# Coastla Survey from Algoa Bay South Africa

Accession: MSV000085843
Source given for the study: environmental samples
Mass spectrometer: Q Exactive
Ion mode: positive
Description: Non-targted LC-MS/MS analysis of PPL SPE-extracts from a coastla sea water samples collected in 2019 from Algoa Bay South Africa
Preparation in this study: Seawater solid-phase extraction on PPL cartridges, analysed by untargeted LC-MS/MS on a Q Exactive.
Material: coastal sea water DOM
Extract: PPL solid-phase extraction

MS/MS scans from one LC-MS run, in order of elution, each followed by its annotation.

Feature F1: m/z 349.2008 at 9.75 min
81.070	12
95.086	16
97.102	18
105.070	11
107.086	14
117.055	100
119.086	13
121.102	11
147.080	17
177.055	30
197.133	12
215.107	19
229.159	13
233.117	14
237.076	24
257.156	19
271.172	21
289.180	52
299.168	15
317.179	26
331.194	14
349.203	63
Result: Ion formula C20H29O5+; adduct and structure open. (p = 1.00).
Peak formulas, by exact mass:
- 349.203 C20H29O5+ (precursor)
- 289.180 C18H25O3+
- 237.076 C12H13O5+
- 233.117 C14H17O3+
- 229.159 C16H21O+
- 215.107 C14H15O2+
- 197.133 C15H17+
- 177.055 C10H9O3+
- 147.080 C10H11O+
- 121.102 C9H13+
- 119.086 C9H11+
- 117.055 C5H9O3+
- 107.086 C8H11+
- 105.070 C8H9+
- 97.102 C7H13+
- 95.086 C7H11+
- 81.070 C6H9+

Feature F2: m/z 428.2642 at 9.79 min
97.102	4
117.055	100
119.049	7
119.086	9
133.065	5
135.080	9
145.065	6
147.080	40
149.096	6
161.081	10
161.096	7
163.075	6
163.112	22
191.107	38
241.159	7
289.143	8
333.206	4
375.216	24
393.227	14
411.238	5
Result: Likely formula C22H34O7 ([M+NH4]+, ion C22H38NO7+). (p = 0.92).
Peak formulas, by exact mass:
- 411.238 C22H35O7+
- 393.227 C22H33O6+
- 375.216 C22H31O5+
- 333.206 C20H29O4+
- 191.107 C12H15O2+
- 163.112 C11H15O+
- 163.075 C10H11O2+
- 161.096 C11H13O+
- 161.081 C7H13O4+
- 149.096 C10H13O+
- 147.080 C10H11O+
- 145.065 C10H9O+
- 135.080 C9H11O+
- 133.065 C9H9O+
- 119.086 C9H11+
- 119.049 C8H7O+
- 117.055 C5H9O3+
- 97.102 C7H13+

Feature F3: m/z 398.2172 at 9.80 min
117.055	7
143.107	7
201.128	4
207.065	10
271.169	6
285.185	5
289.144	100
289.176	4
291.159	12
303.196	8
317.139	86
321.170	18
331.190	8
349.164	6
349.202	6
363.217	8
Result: Likely formula C20H28O7 ([M+NH4]+, ion C20H32NO7+). (p = 0.98).
Peak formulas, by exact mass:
- 321.170 C18H25O5+
- 317.139 C18H21O5+
- 303.196 C19H27O3+
- 291.159 C17H23O4+
- 289.144 C17H21O4+
- 285.185 C19H25O2+
- 271.169 C18H23O2+
- 207.065 C11H11O4+
- 201.128 C14H17O+
- 143.107 C8H15O2+
- 117.055 C5H9O3+

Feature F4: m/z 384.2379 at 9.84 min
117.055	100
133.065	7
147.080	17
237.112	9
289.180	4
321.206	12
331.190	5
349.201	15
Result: Likely formula C20H30O6 ([M+NH4]+, ion C20H34NO6+). (p = 0.99).
Peak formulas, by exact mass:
- 349.201 C20H29O5+
- 331.190 C20H27O4+
- 321.206 C19H29O4+
- 289.180 C18H25O3+
- 237.112 C13H17O4+
- 147.080 C10H11O+
- 133.065 C9H9O+
- 117.055 C5H9O3+

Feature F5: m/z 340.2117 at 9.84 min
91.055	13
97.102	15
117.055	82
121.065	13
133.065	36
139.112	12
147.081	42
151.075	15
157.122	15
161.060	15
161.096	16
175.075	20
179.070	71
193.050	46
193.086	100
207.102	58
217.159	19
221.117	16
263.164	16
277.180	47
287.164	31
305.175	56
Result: Ion formula C18H30NO5+; adduct and structure open. (p = 1.00).
Peak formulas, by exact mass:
- 305.175 C18H25O4+
- 287.164 C18H23O3+
- 277.180 C17H25O3+
- 263.164 C16H23O3+
- 221.117 C13H17O3+
- 217.159 C15H21O+
- 207.102 C12H15O3+
- 193.086 C11H13O3+
- 179.070 C10H11O3+
- 175.075 C11H11O2+
- 161.096 C11H13O+
- 161.060 C10H9O2+
- 157.122 C9H17O2+
- 151.075 C9H11O2+
- 147.081 C10H11O+
- 139.112 C9H15O+
- 133.065 C9H9O+
- 121.065 C8H9O+
- 117.055 C5H9O3+
- 97.102 C7H13+
- 91.055 C7H7+

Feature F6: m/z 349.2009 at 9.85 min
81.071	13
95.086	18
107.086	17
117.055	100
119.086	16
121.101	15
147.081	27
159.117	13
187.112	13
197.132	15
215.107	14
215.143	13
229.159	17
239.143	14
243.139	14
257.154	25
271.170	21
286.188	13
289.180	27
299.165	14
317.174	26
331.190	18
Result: Ion formula C20H29O5+; adduct and structure open. (p = 1.00).
Peak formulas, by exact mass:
- 331.190 C20H27O4+
- 299.165 C19H23O3+
- 289.180 C18H25O3+
- 271.170 C18H23O2+
- 257.154 C17H21O2+
- 243.139 C16H19O2+
- 239.143 C17H19O+
- 229.159 C16H21O+
- 215.143 C15H19O+
- 215.107 C14H15O2+
- 197.132 C15H17+
- 187.112 C13H15O+
- 159.117 C12H15+
- 147.081 C10H11O+
- 121.101 C9H13+
- 119.086 C9H11+
- 117.055 C5H9O3+
- 107.086 C8H11+
- 95.086 C7H11+
- 81.071 C6H9+

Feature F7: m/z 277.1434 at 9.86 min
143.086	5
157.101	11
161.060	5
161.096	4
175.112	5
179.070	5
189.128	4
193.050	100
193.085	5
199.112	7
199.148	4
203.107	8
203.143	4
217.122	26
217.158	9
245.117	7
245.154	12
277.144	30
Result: Ion formula C16H21O4+; adduct and structure open. (p = 0.99).
Peak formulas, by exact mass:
- 277.144 C16H21O4+ (precursor)
- 245.117 C15H17O3+
- 217.122 C14H17O2+
- 203.143 C14H19O+
- 203.107 C13H15O2+
- 199.148 C15H19+
- 199.112 C14H15O+
- 193.085 C11H13O3+
- 193.050 C10H9O4+
- 189.128 C13H17O+
- 179.070 C10H11O3+
- 175.112 C12H15O+
- 161.096 C11H13O+
- 161.060 C10H9O2+
- 157.101 C12H13+
- 143.086 C11H11+

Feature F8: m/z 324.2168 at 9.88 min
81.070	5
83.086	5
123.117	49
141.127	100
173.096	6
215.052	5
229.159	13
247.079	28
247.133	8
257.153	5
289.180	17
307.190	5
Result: Ion formula C18H30NO4+; adduct and structure open. Likely class: Benzene and substituted derivatives. (p = 1.00).
Peak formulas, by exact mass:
- 289.180 C18H25O3+
- 257.153 C17H21O2+
- 247.133 C15H19O3+
- 229.159 C16H21O+
- 173.096 C12H13O+
- 141.127 C9H17O+
- 123.117 C9H15+
- 83.086 C6H11+
- 81.070 C6H9+

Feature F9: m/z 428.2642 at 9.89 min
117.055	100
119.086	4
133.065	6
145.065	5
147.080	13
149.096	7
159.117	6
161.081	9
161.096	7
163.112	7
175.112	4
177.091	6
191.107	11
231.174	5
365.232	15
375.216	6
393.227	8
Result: Likely formula C22H34O7 ([M+NH4]+, ion C22H38NO7+). (p = 0.93).
Peak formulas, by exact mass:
- 393.227 C22H33O6+
- 365.232 C21H33O5+
- 231.174 C16H23O+
- 191.107 C12H15O2+
- 177.091 C11H13O2+
- 175.112 C12H15O+
- 163.112 C11H15O+
- 161.096 C11H13O+
- 161.081 C7H13O4+
- 159.117 C12H15+
- 149.096 C10H13O+
- 147.080 C10H11O+
- 145.065 C10H9O+
- 133.065 C9H9O+
- 119.086 C9H11+
- 117.055 C5H9O3+

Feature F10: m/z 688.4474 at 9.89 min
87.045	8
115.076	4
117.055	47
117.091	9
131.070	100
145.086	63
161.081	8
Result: Likely formula C32H62O14 ([M+NH4]+, ion C32H66NO14+). (p = 0.97).
Peak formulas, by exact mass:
- 161.081 C7H13O4+
- 145.086 C7H13O3+
- 131.070 C6H11O3+
- 117.091 C6H13O2+
- 117.055 C5H9O3+
- 115.076 C6H11O2+
- 87.045 C4H7O2+

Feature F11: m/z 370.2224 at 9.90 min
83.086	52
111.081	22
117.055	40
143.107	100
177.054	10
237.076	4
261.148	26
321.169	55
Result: Likely formula C19H28O6 ([M+NH4]+, ion C19H32NO6+). (p = 0.99).
Peak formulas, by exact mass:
- 321.169 C18H25O5+
- 261.148 C16H21O3+
- 177.054 C10H9O3+
- 143.107 C8H15O2+
- 117.055 C5H9O3+
- 111.081 C7H11O+
- 83.086 C6H11+

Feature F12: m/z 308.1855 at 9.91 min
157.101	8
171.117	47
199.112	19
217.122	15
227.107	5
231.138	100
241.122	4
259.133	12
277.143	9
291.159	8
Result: Ion formula C17H26NO4+; adduct and structure open. (p = 1.00).
Peak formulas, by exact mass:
- 291.159 C17H23O4+
- 277.143 C16H21O4+
- 259.133 C16H19O3+
- 241.122 C16H17O2+
- 231.138 C15H19O2+
- 227.107 C15H15O2+
- 217.122 C14H17O2+
- 199.112 C14H15O+
- 171.117 C13H15+
- 157.101 C12H13+

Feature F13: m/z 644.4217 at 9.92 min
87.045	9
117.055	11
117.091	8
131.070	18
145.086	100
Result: Likely formula C30H58O13 ([M+NH4]+, ion C30H62NO13+). (p = 0.95).
Peak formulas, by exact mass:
- 145.086 C7H13O3+
- 131.070 C6H11O3+
- 117.091 C6H13O2+
- 117.055 C5H9O3+
- 87.045 C4H7O2+

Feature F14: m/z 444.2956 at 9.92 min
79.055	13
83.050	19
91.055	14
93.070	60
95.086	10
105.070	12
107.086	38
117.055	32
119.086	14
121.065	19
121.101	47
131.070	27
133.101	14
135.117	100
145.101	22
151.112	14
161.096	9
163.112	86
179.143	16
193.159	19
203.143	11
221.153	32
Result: Likely formula C23H38O7 ([M+NH4]+, ion C23H42NO7+). (p = 0.97).
Peak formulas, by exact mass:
- 221.153 C14H21O2+
- 203.143 C14H19O+
- 193.159 C13H21O+
- 179.143 C12H19O+
- 163.112 C11H15O+
- 161.096 C11H13O+
- 151.112 C10H15O+
- 145.101 C11H13+
- 135.117 C10H15+
- 133.101 C10H13+
- 131.070 C6H11O3+
- 121.101 C9H13+
- 121.065 C8H9O+
- 119.086 C9H11+
- 117.055 C5H9O3+
- 107.086 C8H11+
- 105.070 C8H9+
- 95.086 C7H11+
- 93.070 C7H9+
- 91.055 C7H7+
- 83.050 C5H7O+
- 79.055 C6H7+

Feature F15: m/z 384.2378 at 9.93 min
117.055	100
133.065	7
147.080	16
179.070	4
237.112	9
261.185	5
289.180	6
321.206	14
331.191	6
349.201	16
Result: Likely formula C20H30O6 ([M+NH4]+, ion C20H34NO6+). (p = 0.98).
Peak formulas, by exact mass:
- 349.201 C20H29O5+
- 331.191 C20H27O4+
- 321.206 C19H29O4+
- 289.180 C18H25O3+
- 261.185 C17H25O2+
- 237.112 C13H17O4+
- 179.070 C10H11O3+
- 147.080 C10H11O+
- 133.065 C9H9O+
- 117.055 C5H9O3+

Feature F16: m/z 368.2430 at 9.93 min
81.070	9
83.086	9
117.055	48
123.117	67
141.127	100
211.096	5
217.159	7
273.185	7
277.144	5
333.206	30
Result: Ion formula C20H34NO5+; adduct and structure open. (p = 1.00).
Peak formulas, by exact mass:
- 333.206 C20H29O4+
- 273.185 C18H25O2+
- 217.159 C15H21O+
- 211.096 C11H15O4+
- 141.127 C9H17O+
- 123.117 C9H15+
- 117.055 C5H9O3+
- 83.086 C6H11+
- 81.070 C6H9+

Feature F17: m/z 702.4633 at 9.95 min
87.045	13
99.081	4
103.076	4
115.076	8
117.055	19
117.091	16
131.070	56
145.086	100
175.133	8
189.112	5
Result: Likely formula C33H64O14 ([M+NH4]+, ion C33H68NO14+). (p = 0.90).
Peak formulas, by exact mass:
- 189.112 C9H17O4+
- 175.133 C9H19O3+
- 145.086 C7H13O3+
- 131.070 C6H11O3+
- 117.091 C6H13O2+
- 117.055 C5H9O3+
- 115.076 C6H11O2+
- 103.076 C5H11O2+
- 99.081 C6H11O+
- 87.045 C4H7O2+

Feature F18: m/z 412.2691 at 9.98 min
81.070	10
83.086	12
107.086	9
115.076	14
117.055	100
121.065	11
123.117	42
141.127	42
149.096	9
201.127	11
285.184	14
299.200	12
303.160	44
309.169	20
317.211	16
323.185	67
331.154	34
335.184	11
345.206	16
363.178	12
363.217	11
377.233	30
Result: Likely formula C22H34O6 ([M+NH4]+, ion C22H38NO6+). (p = 0.98).
Peak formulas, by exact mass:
- 377.233 C22H33O5+
- 363.217 C21H31O5+
- 345.206 C21H29O4+
- 323.185 C18H27O5+
- 317.211 C20H29O3+
- 309.169 C17H25O5+
- 285.184 C19H25O2+
- 201.127 C14H17O+
- 149.096 C10H13O+
- 141.127 C9H17O+
- 123.117 C9H15+
- 121.065 C8H9O+
- 117.055 C5H9O3+
- 115.076 C6H11O2+
- 107.086 C8H11+
- 83.086 C6H11+
- 81.070 C6H9+

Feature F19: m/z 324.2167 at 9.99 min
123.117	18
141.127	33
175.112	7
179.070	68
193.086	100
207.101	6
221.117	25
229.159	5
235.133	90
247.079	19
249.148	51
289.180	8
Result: Ion formula C18H30NO4+; adduct and structure open. Likely class: Benzene and substituted derivatives. (p = 1.00).
Peak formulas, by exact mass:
- 289.180 C18H25O3+
- 249.148 C15H21O3+
- 235.133 C14H19O3+
- 229.159 C16H21O+
- 221.117 C13H17O3+
- 207.101 C12H15O3+
- 193.086 C11H13O3+
- 179.070 C10H11O3+
- 175.112 C12H15O+
- 141.127 C9H17O+
- 123.117 C9H15+

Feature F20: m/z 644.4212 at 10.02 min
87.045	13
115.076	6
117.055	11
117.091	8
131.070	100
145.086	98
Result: Likely formula C30H58O13 ([M+NH4]+, ion C30H62NO13+). (p = 0.95).
Peak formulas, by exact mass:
- 145.086 C7H13O3+
- 131.070 C6H11O3+
- 117.091 C6H13O2+
- 117.055 C5H9O3+
- 115.076 C6H11O2+
- 87.045 C4H7O2+
